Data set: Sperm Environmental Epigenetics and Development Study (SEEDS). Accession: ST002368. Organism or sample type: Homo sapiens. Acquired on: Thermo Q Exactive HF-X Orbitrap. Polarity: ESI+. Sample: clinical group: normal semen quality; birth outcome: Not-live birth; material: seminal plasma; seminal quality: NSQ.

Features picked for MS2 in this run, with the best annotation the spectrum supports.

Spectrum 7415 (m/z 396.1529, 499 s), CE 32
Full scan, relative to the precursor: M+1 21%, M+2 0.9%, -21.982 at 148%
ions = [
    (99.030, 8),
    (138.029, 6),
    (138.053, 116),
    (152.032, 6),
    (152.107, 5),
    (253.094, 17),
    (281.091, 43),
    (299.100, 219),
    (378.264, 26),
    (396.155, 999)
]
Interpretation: C19H23N3NaO5+; most likely C19H23N3O5 as [M+Na]+. No structure assigned. Confidence 0.98.
Annotated peaks: 138.053 C5H9NNaO2+; 253.094 C13H14N2NaO2+; 281.091 C14H14N2NaO3+; 299.100 C14H16N2NaO4+; 396.155 C19H23N3NaO5+ precursor
Ranked candidates for C19H23N3O5 [M+Na]+: O=C1CCC(C(=O)NC(Cc2ccccc2)C(=O)N2CCCC2C(=O)O)N1: 0.48; CC(C)CC(C(=O)N1CCCC1C(=O)O)n1c(O)nc2ccccc2c1=O: 0.05; something else: 0.47

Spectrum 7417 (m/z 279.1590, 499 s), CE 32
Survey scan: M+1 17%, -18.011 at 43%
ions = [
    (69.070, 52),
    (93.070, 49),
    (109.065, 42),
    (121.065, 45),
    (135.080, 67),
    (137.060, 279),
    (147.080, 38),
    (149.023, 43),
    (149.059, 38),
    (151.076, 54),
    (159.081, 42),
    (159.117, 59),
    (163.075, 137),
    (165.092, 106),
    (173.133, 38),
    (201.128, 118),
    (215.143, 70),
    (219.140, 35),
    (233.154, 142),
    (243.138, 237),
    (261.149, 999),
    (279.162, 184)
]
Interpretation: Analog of 9a-hydroxy-3,4a,5-trimethyl-5,6,7,8,8a,9-hexahydro-4H-benzo[f][1]benzofuran-2-one (CC1=C2CC3(C)C(C)CCCC3CC2(O)OC1=O); mass difference +27.9949, +CO. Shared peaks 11, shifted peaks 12. Likely C16H22O4, observed as [M+H]+. The link is tentative.
Annotated peaks: 69.070 C5H9+; 93.070 C7H9+; 109.065 C7H9O+; 121.065 C8H9O+; 135.080 C9H11O+; 137.060 C8H9O2+; 147.080 C10H11O+; 149.059 C9H9O2+; 151.076 C9H11O2+; 159.081 C11H11O+; 159.117 C12H15+; 163.075 C10H11O2+; 165.092 C10H13O2+; 215.143 C15H19O+; 233.154 C15H21O2+; 243.138 C16H19O2+; 261.149 C16H21O3+; 279.162 C16H23O4+ precursor

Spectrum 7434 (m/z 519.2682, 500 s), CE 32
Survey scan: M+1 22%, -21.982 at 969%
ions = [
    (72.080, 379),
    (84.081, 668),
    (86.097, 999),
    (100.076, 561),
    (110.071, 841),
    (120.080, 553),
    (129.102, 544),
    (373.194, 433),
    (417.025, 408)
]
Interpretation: The ion is C25H40N2NaO8+. Another ion of the same compound would help confirm this. Confidence 0.94.
Annotated peaks: 72.080 C4H10N+; 84.081 C5H10N+; 86.097 C5H12N+; 100.076 C5H10NO+; 120.080 C8H10N+; 129.102 C6H13N2O+; 373.194 C15H30N2NaO7+

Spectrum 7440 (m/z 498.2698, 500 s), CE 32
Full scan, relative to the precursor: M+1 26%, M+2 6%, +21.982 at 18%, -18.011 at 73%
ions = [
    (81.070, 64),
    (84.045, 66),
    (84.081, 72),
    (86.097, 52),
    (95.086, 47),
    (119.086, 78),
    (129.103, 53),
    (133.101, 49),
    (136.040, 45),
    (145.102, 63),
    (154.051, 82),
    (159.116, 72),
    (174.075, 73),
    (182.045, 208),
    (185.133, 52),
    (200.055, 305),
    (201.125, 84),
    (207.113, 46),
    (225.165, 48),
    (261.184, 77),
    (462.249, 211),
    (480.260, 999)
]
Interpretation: The ion is C25H40NO9+. Confidence 0.93.
Annotated peaks: 81.070 C6H9+; 84.045 C4H6NO+; 84.081 C5H10N+; 86.097 C5H12N+; 95.086 C7H11+; 119.086 C9H11+; 133.101 C10H13+; 136.040 C7H6NO2+; 145.102 C11H13+; 154.051 C7H8NO3+; 159.116 C12H15+; 182.045 C8H8NO4+; 185.133 C14H17+; 200.055 C8H10NO5+; 261.184 C17H25O2+; 462.249 C25H36NO7+; 480.260 C25H38NO8+

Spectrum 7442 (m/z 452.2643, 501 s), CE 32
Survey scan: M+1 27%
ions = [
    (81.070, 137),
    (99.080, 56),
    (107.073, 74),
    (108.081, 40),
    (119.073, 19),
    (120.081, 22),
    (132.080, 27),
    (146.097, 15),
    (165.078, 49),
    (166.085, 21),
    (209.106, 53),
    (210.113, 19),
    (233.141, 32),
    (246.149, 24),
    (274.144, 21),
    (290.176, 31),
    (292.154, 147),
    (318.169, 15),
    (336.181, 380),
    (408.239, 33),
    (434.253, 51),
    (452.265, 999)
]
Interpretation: Ion formula probably C24H38NO7+. Confidence 0.81.
Annotated peaks: 81.070 C6H9+; 99.080 C6H11O+; 107.073 C7H9N+•; 108.081 C7H10N+; 120.081 C8H10N+; 132.080 C9H10N+; 165.078 C9H11NO2+•; 210.113 C11H16NO3+; 246.149 C15H20NO2+; 274.144 C16H20NO3+; 290.176 C17H24NO3+; 292.154 C16H22NO4+; 318.169 C18H24NO4+; 336.181 C18H26NO5+; 408.239 C22H34NO6+; 434.253 C24H36NO6+; 452.265 C24H38NO7+ precursor

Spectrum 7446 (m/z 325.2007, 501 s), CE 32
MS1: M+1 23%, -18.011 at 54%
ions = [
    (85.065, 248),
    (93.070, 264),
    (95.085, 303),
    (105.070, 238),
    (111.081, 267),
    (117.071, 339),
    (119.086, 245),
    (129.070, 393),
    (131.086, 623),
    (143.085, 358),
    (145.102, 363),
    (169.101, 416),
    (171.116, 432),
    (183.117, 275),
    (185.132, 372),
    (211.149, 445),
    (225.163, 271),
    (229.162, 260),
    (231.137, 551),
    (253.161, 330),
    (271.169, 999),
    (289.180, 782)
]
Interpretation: The ion is C18H29O5+. Confidence 0.99.
Annotated peaks: 85.065 C5H9O+; 93.070 C7H9+; 95.085 C7H11+; 105.070 C8H9+; 111.081 C7H11O+; 117.071 C9H9+; 119.086 C9H11+; 129.070 C10H9+; 131.086 C10H11+; 143.085 C11H11+; 145.102 C11H13+; 169.101 C13H13+; 211.149 C16H19+; 225.163 C17H21+; 231.137 C15H19O2+; 271.169 C18H23O2+; 289.180 C18H25O3+

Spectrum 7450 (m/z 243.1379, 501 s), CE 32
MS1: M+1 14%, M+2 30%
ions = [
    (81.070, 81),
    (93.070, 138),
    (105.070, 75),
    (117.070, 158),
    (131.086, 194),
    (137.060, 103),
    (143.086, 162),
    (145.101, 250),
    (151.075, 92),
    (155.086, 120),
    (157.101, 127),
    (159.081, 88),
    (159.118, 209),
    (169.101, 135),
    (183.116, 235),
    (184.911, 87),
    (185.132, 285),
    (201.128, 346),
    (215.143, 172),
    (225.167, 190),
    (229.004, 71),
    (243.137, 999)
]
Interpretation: The ion is C16H19O2+. Confidence 1.00.
Annotated peaks: 81.070 C6H9+; 93.070 C7H9+; 105.070 C8H9+; 117.070 C9H9+; 131.086 C10H11+; 137.060 C8H9O2+; 143.086 C11H11+; 145.101 C11H13+; 151.075 C9H11O2+; 155.086 C12H11+; 157.101 C12H13+; 159.081 C11H11O+; 159.118 C12H15+; 169.101 C13H13+; 183.116 C14H15+; 185.132 C14H17+; 201.128 C14H17O+; 215.143 C15H19O+; 243.137 C16H19O2+ precursor

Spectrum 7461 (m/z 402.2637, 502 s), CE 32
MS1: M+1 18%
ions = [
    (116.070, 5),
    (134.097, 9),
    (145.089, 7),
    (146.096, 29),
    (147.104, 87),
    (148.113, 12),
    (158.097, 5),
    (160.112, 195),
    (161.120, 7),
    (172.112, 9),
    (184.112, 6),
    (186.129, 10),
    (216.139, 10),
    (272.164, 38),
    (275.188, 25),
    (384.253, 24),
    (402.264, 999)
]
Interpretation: The ion is C24H36NO4+. Another ion of the same compound would help confirm this. Confidence 0.98.
Annotated peaks: 134.097 C9H12N+; 146.096 C10H12N+; 147.104 C10H13N+•; 148.113 C10H14N+; 160.112 C11H14N+; 172.112 C12H14N+; 186.129 C13H16N+; 216.139 C14H18NO+; 272.164 C17H22NO2+; 275.188 C17H25NO2+•; 384.253 C24H34NO3+; 402.264 C24H36NO4+ precursor

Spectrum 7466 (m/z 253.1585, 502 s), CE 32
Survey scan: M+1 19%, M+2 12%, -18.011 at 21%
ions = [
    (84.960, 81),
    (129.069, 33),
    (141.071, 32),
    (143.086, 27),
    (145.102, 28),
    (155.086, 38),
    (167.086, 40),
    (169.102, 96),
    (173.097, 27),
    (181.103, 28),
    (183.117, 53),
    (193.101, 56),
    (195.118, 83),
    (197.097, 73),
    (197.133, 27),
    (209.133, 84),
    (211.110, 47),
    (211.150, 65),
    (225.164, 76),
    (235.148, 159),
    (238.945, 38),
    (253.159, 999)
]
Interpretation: The ion is C18H21O+. Confidence 0.99.
Annotated peaks: 141.071 C11H9+; 143.086 C11H11+; 155.086 C12H11+; 167.086 C13H11+; 169.102 C13H13+; 173.097 C12H13O+; 183.117 C14H15+; 193.101 C15H13+; 195.118 C15H15+; 197.097 C14H13O+; 197.133 C15H17+; 209.133 C16H17+; 225.164 C17H21+; 235.148 C18H19+; 253.159 C18H21O+ precursor

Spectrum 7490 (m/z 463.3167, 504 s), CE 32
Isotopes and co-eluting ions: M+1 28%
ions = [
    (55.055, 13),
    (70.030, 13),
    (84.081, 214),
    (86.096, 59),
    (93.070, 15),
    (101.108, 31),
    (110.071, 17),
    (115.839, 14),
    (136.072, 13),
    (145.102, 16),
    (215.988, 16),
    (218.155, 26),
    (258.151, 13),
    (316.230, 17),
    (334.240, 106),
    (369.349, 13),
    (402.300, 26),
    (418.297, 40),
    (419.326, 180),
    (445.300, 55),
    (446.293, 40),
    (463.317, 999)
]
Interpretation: Ion formula probably C26H43N2O5+. Confidence 0.83.
Annotated peaks: 55.055 C4H7+; 84.081 C5H10N+; 86.096 C5H12N+; 93.070 C7H9+; 101.108 C5H13N2+; 145.102 C11H13+; 334.240 C23H30N2+•; 402.300 C25H40NO3+; 418.297 C25H40NO4+; 419.326 C25H43N2O3+; 463.317 C26H43N2O5+ precursor

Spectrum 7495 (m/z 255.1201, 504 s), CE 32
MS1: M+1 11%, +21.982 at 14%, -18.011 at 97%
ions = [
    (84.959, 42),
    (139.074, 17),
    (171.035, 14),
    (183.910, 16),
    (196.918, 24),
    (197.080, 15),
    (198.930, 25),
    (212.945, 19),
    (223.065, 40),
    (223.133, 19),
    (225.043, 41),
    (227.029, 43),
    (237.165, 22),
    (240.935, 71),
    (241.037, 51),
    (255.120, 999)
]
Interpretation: Unknown.

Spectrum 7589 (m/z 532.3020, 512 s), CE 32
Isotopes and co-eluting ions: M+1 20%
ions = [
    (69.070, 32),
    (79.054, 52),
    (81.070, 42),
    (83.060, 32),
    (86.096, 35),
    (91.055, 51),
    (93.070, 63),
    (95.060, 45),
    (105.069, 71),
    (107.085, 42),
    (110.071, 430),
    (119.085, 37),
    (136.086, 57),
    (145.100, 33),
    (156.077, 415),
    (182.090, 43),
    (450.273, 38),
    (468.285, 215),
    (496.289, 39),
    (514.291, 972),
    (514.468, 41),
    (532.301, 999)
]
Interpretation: C28H42N3O7+; most likely C28H41N3O7 as [M+H]+. No structure assigned. Confidence 0.92.
Annotated peaks: 79.054 C6H7+; 81.070 C6H9+; 91.055 C7H7+; 93.070 C7H9+; 95.060 C5H7N2+; 105.069 C8H9+; 107.085 C8H11+; 110.071 C5H8N3+; 136.086 C7H10N3+; 156.077 C6H10N3O2+; 468.285 C27H38N3O4+; 514.291 C28H40N3O6+; 532.301 C28H42N3O7+ precursor
Ranked candidates for C28H41N3O7 [M+H]+: CCC=CCC(O)C=CC1OC(C(O)CC=CCC=CCCC(=O)NC(Cc2cnc[nH]2)C(=O)O)CC1O (in silico): 0.13; something else: 0.87

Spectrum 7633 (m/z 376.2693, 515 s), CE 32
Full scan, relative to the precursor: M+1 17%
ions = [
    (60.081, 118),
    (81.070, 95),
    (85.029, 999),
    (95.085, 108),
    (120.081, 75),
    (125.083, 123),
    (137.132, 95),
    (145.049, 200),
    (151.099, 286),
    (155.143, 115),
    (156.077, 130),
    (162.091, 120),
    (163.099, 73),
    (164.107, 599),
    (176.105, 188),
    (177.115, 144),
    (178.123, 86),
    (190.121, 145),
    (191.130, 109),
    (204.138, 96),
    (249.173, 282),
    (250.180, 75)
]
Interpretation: Fragments are those of a acylcarnitine. Mass fits CAR 12:0;O2, C19H37NO6, as [M+H]+.
Annotated peaks: 60.081 C3H10N+; 81.070 C6H9+; 85.029 C4H5O2+; 95.085 C7H11+; 120.081 C8H10N+; 137.132 C10H17+; 145.049 C6H9O4+; 151.099 C9H13NO+•; 155.143 C10H19O+; 162.091 C10H12NO+; 164.107 C10H14NO+; 177.115 C11H15NO+•; 178.123 C11H16NO+; 191.130 C12H17NO+•; 204.138 C13H18NO+

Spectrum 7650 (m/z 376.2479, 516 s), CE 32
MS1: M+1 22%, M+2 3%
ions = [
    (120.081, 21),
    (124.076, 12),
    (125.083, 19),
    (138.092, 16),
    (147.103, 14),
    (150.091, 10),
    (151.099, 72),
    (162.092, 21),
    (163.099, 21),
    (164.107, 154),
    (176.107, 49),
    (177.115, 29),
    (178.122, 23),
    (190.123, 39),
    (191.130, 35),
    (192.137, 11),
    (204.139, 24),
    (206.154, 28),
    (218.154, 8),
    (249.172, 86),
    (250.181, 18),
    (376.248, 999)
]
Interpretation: The ion is C22H34NO4+. Confidence 1.00.
Annotated peaks: 120.081 C8H10N+; 124.076 C7H10NO+; 138.092 C8H12NO+; 150.091 C9H12NO+; 151.099 C9H13NO+•; 162.092 C10H12NO+; 163.099 C10H13NO+•; 164.107 C10H14NO+; 176.107 C11H14NO+; 178.122 C11H16NO+; 190.123 C12H16NO+; 191.130 C12H17NO+•; 204.139 C13H18NO+; 206.154 C13H20NO+; 218.154 C14H20NO+; 249.172 C15H23NO2+•; 250.181 C15H24NO2+; 376.248 C22H34NO4+ precursor

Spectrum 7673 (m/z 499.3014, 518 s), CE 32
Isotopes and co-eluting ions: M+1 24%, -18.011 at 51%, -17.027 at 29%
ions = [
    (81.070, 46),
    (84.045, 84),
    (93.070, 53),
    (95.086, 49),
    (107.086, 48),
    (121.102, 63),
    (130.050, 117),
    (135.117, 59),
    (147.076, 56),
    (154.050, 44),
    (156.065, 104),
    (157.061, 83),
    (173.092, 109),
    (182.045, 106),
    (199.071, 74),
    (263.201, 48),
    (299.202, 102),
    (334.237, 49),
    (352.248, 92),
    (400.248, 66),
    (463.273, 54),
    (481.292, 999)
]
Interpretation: C25H43N2O8+; most likely C25H42N2O8 as [M+H]+. No structure assigned. Confidence 0.92.
Annotated peaks: 81.070 C6H9+; 84.045 C4H6NO+; 93.070 C7H9+; 95.086 C7H11+; 107.086 C8H11+; 121.102 C9H13+; 130.050 C5H8NO3+; 135.117 C10H15+; 147.076 C5H11N2O3+; 154.050 C7H8NO3+; 156.065 C7H10NO3+; 157.061 C6H9N2O3+; 173.092 C7H13N2O3+; 182.045 C8H8NO4+; 199.071 C8H11N2O4+; 263.201 C17H27O2+; 334.237 C20H32NO3+; 352.248 C20H34NO4+; 400.248 C24H34NO4+; 481.292 C25H41N2O7+

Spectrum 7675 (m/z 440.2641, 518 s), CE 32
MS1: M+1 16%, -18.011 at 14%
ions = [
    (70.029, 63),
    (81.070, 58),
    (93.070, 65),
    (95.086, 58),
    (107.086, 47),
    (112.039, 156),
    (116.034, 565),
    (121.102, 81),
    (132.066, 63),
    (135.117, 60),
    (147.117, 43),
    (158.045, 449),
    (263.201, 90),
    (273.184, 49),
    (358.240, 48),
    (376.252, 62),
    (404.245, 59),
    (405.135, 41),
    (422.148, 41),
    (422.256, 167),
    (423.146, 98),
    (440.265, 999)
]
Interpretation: Ion formula probably C23H38NO7+. Confidence 0.86.
Annotated peaks: 70.029 C3H4NO+; 81.070 C6H9+; 93.070 C7H9+; 95.086 C7H11+; 107.086 C8H11+; 112.039 C5H6NO2+; 116.034 C4H6NO3+; 121.102 C9H13+; 132.066 C5H10NO3+; 135.117 C10H15+; 147.117 C11H15+; 158.045 C6H8NO4+; 263.201 C17H27O2+; 273.184 C18H25O2+; 404.245 C23H34NO5+; 422.256 C23H36NO6+; 440.265 C23H38NO7+ precursor

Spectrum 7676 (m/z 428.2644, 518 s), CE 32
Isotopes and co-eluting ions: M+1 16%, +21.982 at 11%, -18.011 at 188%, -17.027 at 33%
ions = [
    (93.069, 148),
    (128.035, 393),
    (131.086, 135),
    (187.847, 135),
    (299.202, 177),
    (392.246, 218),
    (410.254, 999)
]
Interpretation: The ion is C22H38NO7+. Confidence 0.98.
Annotated peaks: 93.069 C7H9+; 128.035 C5H6NO3+; 131.086 C10H11+; 410.254 C22H36NO6+

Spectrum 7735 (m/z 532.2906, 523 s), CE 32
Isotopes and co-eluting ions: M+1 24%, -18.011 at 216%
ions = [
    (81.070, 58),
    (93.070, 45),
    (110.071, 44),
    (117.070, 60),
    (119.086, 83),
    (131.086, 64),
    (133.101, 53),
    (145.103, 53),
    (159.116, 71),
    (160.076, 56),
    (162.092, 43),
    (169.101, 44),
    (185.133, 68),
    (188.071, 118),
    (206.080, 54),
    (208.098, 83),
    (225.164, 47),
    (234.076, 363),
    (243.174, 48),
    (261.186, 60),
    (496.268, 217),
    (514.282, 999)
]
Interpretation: Ion formula probably C29H42NO8+. Confidence 0.83.
Annotated peaks: 81.070 C6H9+; 93.070 C7H9+; 117.070 C9H9+; 119.086 C9H11+; 131.086 C10H11+; 133.101 C10H13+; 159.116 C12H15+; 160.076 C10H10NO+; 162.092 C10H12NO+; 169.101 C13H13+; 185.133 C14H17+; 188.071 C11H10NO2+; 208.098 C11H14NO3+; 225.164 C17H21+; 234.076 C12H12NO4+; 243.174 C17H23O+; 261.186 C17H25O2+; 496.268 C29H38NO6+; 514.282 C29H40NO7+

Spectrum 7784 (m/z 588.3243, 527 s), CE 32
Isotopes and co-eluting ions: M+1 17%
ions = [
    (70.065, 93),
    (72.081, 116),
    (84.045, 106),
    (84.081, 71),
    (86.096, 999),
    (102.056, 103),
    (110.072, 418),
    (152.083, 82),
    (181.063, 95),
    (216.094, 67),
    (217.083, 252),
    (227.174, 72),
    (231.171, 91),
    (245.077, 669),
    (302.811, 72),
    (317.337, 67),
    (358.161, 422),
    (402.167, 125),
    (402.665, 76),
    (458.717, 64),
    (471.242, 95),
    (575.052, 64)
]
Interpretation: C26H46N5O10+; most likely C26H45N5O10 as [M+H]+. No structure assigned. Confidence 0.97.
Annotated peaks: 70.065 C4H8N+; 72.081 C4H10N+; 84.045 C4H6NO+; 84.081 C5H10N+; 86.096 C5H12N+; 102.056 C4H8NO2+; 110.072 C5H8N3+; 217.083 C8H13N2O5+; 231.171 C11H23N2O3+; 245.077 C9H13N2O6+; 358.161 C15H24N3O7+

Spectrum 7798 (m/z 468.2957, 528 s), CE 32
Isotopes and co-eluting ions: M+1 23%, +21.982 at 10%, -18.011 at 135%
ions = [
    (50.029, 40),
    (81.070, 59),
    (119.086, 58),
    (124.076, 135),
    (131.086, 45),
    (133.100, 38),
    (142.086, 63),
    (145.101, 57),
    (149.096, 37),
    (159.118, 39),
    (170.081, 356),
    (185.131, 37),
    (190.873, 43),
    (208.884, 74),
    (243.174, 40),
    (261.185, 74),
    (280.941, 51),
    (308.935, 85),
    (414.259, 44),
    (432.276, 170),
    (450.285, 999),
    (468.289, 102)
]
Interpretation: The ion is C25H42NO7+. Confidence 0.97.
Annotated peaks: 81.070 C6H9+; 119.086 C9H11+; 124.076 C7H10NO+; 131.086 C10H11+; 142.086 C7H12NO2+; 145.101 C11H13+; 170.081 C8H12NO3+; 243.174 C17H23O+; 261.185 C17H25O2+; 432.276 C25H38NO5+; 450.285 C25H40NO6+

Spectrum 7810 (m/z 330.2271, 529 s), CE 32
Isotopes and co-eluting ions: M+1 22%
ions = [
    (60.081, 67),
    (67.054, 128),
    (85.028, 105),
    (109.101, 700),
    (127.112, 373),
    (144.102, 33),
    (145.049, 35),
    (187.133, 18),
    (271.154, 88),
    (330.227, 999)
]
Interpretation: The ion is C17H32NO5+. Confidence 1.00.
Annotated peaks: 60.081 C3H10N+; 67.054 C5H7+; 85.028 C4H5O2+; 109.101 C8H13+; 127.112 C8H15O+; 144.102 C7H14NO2+; 145.049 C6H9O4+; 271.154 C14H23O5+; 330.227 C17H32NO5+ precursor

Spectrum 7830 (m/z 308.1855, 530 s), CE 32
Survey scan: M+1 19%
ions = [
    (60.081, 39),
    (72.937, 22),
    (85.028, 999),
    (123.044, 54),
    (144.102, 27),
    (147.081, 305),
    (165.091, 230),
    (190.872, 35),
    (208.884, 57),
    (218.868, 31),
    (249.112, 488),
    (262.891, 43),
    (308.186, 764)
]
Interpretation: The ion is C17H26NO4+. Confidence 1.00.
Annotated peaks: 85.028 C4H5O2+; 123.044 C7H7O2+; 147.081 C10H11O+; 165.091 C10H13O2+; 249.112 C14H17O4+; 308.186 C17H26NO4+ precursor

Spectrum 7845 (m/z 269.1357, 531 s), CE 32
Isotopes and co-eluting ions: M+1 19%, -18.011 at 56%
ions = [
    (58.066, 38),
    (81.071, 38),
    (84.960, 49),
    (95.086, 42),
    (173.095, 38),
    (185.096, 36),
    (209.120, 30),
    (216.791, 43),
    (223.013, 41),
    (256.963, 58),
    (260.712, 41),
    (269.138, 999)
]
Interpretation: No confident match or formula.

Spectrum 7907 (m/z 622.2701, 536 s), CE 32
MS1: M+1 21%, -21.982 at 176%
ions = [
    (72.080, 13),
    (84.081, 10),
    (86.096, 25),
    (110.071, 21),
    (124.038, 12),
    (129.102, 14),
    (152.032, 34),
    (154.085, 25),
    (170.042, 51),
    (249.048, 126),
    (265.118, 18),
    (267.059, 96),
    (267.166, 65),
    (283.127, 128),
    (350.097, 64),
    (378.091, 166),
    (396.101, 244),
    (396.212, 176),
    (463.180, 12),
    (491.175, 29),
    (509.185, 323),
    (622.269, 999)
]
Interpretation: C26H41N5NaO11+; most likely C26H41N5O11 as [M+Na]+. No structure assigned. Confidence 0.95.
Annotated peaks: 72.080 C4H10N+; 86.096 C5H12N+; 110.071 C5H8N3+; 129.102 C6H13N2O+; 152.032 C5H7NNaO3+; 154.085 C6H13NNaO2+; 249.048 C9H10N2NaO5+; 265.118 C13H17N2O4+; 267.059 C9H12N2NaO6+; 267.166 C9H23N4O5+; 283.127 C11H20N2NaO5+; 350.097 C13H17N3NaO7+; 491.175 C20H28N4NaO9+; 509.185 C20H30N4NaO10+; 622.269 C26H41N5NaO11+ precursor

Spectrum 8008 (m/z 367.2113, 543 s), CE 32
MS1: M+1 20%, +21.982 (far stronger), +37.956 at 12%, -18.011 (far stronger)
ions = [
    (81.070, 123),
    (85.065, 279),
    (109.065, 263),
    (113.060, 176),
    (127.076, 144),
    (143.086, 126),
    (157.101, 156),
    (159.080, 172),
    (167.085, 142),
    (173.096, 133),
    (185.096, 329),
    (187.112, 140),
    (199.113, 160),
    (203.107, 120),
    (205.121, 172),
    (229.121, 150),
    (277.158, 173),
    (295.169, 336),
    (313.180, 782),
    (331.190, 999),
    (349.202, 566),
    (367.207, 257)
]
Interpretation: C20H31O6+; most likely C20H30O6 as [M+H]+. No structure assigned. Confidence 0.72.
Annotated peaks: 81.070 C6H9+; 85.065 C5H9O+; 109.065 C7H9O+; 113.060 C6H9O2+; 127.076 C7H11O2+; 143.086 C11H11+; 157.101 C12H13+; 159.080 C11H11O+; 167.085 C13H11+; 173.096 C12H13O+; 185.096 C13H13O+; 187.112 C13H15O+; 199.113 C14H15O+; 203.107 C13H15O2+; 295.169 C20H23O2+; 313.180 C20H25O3+; 331.190 C20H27O4+; 349.202 C20H29O5+; 367.207 C20H31O6+ precursor
